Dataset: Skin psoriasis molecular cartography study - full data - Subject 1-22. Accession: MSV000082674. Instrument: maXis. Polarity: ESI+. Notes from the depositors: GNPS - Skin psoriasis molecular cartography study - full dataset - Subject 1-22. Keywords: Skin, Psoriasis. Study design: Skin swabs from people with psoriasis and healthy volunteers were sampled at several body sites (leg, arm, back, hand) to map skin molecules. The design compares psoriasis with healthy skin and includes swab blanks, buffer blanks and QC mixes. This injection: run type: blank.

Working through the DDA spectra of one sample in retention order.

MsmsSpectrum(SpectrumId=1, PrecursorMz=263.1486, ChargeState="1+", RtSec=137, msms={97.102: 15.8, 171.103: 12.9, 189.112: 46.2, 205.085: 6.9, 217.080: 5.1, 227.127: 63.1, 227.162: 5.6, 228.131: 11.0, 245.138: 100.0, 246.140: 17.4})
Likely formula C12H22O6 ([M+H]+, ion C12H23O6+). Class: Hydroxy acids and derivatives. Estimated probability 0.96.
Peak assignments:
- 97.102 = C7H13+ loss of C5H10O6
- 189.112 = C9H17O4+ loss of C3H6O2
- 227.127 = C12H19O4+ loss of 2 H2O
- 245.138 = C12H21O5+ loss of H2O

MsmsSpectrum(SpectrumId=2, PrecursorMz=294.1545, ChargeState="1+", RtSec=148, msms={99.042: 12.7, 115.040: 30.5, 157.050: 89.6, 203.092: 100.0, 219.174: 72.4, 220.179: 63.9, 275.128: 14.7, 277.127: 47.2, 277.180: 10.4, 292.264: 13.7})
The ion is C12H24NO7+. Another ion of the same compound would help confirm this. Estimated probability 0.93.
Peak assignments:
- 115.040 = C5H7O3+ loss of C7H17NO4
- 157.050 = C7H9O4+ loss of C5H15NO3
- 203.092 = C9H15O5+ loss of C3H9NO2
- 277.127 = C12H21O7+ loss of NH3

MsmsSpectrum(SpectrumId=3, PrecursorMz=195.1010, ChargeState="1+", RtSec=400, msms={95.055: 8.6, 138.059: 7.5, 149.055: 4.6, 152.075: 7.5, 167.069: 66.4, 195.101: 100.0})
Likely formula C11H14O3 ([M+H]+, ion C11H15O3+). Estimated probability 0.90.
Peak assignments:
- 167.069 = C9H11O3+ loss of C2H4
- 195.101 = C11H15O3+ (precursor)
Candidates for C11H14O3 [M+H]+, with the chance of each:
- ethyl 3-oxotricyclo[3.3.0.02,8]octane-1-carboxylate, CCOC(=O)C12C3CCC1C2C(=O)C3 0.14
- ethyl 3-(7-oxabicyclo[2.2.1]heptan-2-yl)prop-2-ynoate, CCOC(=O)C#CC1CC2CCC1O2 0.06
- 3,5-dimethoxy-2-prop-2-enylphenol, C=CCc1c(O)cc(OC)cc1OC 0.04
- not listed 0.76

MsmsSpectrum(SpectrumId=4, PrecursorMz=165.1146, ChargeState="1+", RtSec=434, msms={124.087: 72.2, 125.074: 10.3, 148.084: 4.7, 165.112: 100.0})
The ion is C8H13N4+. Estimated probability 0.96.
Peak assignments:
- 124.087 = C6H10N3+ loss of C2H3N
- 165.112 = C8H13N4+ (precursor)

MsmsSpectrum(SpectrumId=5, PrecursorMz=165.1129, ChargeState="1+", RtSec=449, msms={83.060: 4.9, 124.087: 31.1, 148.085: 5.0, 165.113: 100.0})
The ion is C8H13N4+. Another ion of the same compound would help confirm this. Estimated probability 0.93.
Peak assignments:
- 83.060 = C4H7N2+ loss of C4H6N2
- 124.087 = C6H10N3+ loss of C2H3N
- 165.113 = C8H13N4+ (precursor)
